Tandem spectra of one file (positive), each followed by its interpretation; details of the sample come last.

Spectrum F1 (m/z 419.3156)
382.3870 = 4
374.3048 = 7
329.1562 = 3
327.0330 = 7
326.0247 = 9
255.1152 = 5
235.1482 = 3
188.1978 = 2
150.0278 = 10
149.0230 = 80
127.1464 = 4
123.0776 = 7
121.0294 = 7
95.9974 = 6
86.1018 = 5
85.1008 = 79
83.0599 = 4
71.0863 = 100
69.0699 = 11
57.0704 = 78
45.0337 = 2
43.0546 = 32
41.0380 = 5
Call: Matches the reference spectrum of Bis(3,5,5-trimethylhexyl) phthalate. Formula C26H42O4, ion [M+H]+, structure CC(CCOC(=O)c1ccccc1C(=O)OCCC(C)CC(C)(C)C)CC(C)(C)C. Regioisomers cannot be ruled out by MS2. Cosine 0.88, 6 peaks. It comes off at 108.5 min.
Fragment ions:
- 43.0546 C3H7+
- 57.0704 C4H9+
- 71.0863 C5H11+
- 85.1008 C6H13+
- 149.0230 C8H5O3+

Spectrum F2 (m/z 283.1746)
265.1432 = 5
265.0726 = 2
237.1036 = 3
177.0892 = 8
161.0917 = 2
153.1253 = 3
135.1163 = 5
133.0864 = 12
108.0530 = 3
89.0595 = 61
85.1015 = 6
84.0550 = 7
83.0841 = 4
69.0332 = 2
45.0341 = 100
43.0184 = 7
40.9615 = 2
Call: Hexaethylene glycol, OCCOCCOCCOCCOCCOCCO or a close isomer (C12H26O7, [M+H]+). Likely class: Organooxygen compounds. It comes off at 108.5 min.
Fragment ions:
- 43.0184 C2H3O+
- 45.0341 C2H5O+
- 85.1015 C6H13+ loss of C6H14O7
- 89.0595 C4H9O2+ loss of C8H18O5
- 133.0864 C6H13O3+ loss of C6H14O4
- 135.1163 C10H15+ loss of C2H12O7
Candidates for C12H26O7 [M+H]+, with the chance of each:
- Hexaethylene glycol, OCCOCCOCCOCCOCCOCCO, p=0.47
- something else, p=0.53

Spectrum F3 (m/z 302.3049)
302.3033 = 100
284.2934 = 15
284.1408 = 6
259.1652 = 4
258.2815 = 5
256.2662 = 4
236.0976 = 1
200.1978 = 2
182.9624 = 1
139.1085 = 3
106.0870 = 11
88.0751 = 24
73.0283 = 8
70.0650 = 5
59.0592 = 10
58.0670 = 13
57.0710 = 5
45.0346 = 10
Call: Ion formula C18H40NO2+; adduct and structure open. It comes off at 108.6 min.
Fragment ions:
- 70.0650 C4H8N+
- 73.0283 C3H5O2+
- 88.0751 C4H10NO+
- 106.0870 C4H12NO2+ loss of C14H28
- 284.2934 C18H38NO+ loss of H2O
- 302.3033 precursor
Candidates, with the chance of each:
- stearic acid, CCCCCCCCCCCCCCCCCC(=O)O as [M+NH4]+, p=0.30
- 2,2'-(Tetradecylimino)diethanol, CCCCCCCCCCCCCCN(CCO)CCO as [M+H]+, p=0.22
- something else, p=0.48

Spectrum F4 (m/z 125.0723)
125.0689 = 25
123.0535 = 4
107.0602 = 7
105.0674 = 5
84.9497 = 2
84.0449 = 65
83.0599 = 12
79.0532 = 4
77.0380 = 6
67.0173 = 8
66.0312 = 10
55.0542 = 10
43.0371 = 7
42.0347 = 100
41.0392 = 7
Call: Ion formula C6H9N2O+; adduct and structure open. It comes off at 108.5 min.
Fragment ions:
- 41.0392 C3H5+ loss of C3H4N2O
- 42.0347 C2H4N+ loss of C4H5NO
- 55.0542 C4H7+ loss of C2H2N2O
- 67.0173 C4H3O+ loss of C2H6N2
- 83.0599 C4H7N2+ loss of C2H2O
- 84.0449 C4H6NO+ loss of C2H3N
- 107.0602 C6H7N2+ loss of H2O

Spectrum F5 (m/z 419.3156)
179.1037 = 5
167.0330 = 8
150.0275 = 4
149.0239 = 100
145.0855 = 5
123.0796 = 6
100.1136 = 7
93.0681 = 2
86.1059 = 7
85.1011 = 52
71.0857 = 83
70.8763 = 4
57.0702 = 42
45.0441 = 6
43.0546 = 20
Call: Bis(3,5,5-trimethylhexyl) phthalate, C26H42O4, [M+H]+, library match (level 2). SMILES CC(CCOC(=O)c1ccccc1C(=O)OCCC(C)CC(C)(C)C)CC(C)(C)C Could also be Maxacalcitol (C=C1C(=CC=C2CCCC3(C)C2CCC3C(C)OCCC(C)(C)O)CC(O)CC1O). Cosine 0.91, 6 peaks. It comes off at 108.5 min.
Fragment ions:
- 43.0546 C3H7+
- 57.0702 C4H9+
- 71.0857 C5H11+
- 85.1011 C6H13+
- 149.0239 C8H5O3+
- 167.0330 C8H7O4+

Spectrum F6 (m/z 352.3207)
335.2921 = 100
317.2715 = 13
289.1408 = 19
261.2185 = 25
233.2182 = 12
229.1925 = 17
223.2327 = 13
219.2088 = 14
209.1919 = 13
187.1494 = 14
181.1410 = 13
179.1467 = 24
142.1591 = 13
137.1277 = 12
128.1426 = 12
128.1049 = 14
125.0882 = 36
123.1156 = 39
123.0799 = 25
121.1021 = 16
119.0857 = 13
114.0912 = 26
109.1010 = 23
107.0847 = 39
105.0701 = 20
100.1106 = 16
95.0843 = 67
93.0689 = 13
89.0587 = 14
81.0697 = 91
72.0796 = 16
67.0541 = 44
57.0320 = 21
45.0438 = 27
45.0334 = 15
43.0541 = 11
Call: Ion formula probably C22H42NO2+. It comes off at 108.7 min.
Fragment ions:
- 43.0541 C3H7+
- 45.0334 C2H5O+
- 67.0541 C5H7+
- 81.0697 C6H9+
- 93.0689 C7H9+
- 95.0843 C7H11+
- 105.0701 C8H9+
- 107.0847 C8H11+
- 109.1010 C8H13+
- 119.0857 C9H11+
- 123.0799 C8H11O+
- 123.1156 C9H15+
- 335.2921 C22H39O2+ loss of NH3

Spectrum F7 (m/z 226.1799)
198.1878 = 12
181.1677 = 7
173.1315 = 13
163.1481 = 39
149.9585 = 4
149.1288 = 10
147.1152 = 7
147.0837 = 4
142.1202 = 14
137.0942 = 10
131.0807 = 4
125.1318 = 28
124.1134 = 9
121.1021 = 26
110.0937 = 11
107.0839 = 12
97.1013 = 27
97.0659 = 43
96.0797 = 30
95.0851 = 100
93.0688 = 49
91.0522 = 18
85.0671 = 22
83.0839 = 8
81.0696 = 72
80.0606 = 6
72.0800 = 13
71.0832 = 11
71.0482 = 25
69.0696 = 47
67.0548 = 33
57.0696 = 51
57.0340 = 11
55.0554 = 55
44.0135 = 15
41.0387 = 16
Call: Ion formula C13H24NO2+; adduct and structure open. It comes off at 108.4 min.
Fragment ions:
- 41.0387 C3H5+ loss of C10H19NO2
- 44.0135 CH2NO+ loss of C12H22O
- 57.0340 C3H5O+ loss of C10H19NO
- 57.0696 C4H9+ loss of C9H15NO2
- 67.0548 C5H7+ loss of C8H17NO2
- 69.0696 C5H9+ loss of C8H15NO2
- 71.0482 C4H7O+ loss of C9H17NO
- 72.0800 C4H10N+ loss of C9H14O2
- 81.0696 C6H9+ loss of C7H15NO2
- 93.0688 C7H9+ loss of C6H15NO2
- 95.0851 C7H11+ loss of C6H13NO2
- 96.0797 C6H10N+ loss of C7H14O2
- 97.1013 C7H13+ loss of C6H11NO2
- 125.1318 C9H17+ loss of C4H7NO2
- 163.1481 C12H19+ loss of CH5NO2
- 173.1315 C13H17+ loss of 2 H2O + NH3

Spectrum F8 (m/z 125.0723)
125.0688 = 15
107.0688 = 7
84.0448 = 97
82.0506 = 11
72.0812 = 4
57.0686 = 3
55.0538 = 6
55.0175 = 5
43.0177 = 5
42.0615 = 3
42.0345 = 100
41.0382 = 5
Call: Ion formula C6H9N2O+; adduct and structure open. It comes off at 108.5 min.
Fragment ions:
- 41.0382 C3H5+ loss of C3H4N2O
- 42.0345 C2H4N+ loss of C4H5NO
- 43.0177 C2H3O+ loss of C4H6N2
- 55.0175 C3H3O+ loss of C3H6N2
- 55.0538 C4H7+ loss of C2H2N2O
- 84.0448 C4H6NO+ loss of C2H3N

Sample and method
Organism: Homo sapiens
Acquired on: 6545 Q-TOF LC/MS
Dose: 2 uL injection
Project: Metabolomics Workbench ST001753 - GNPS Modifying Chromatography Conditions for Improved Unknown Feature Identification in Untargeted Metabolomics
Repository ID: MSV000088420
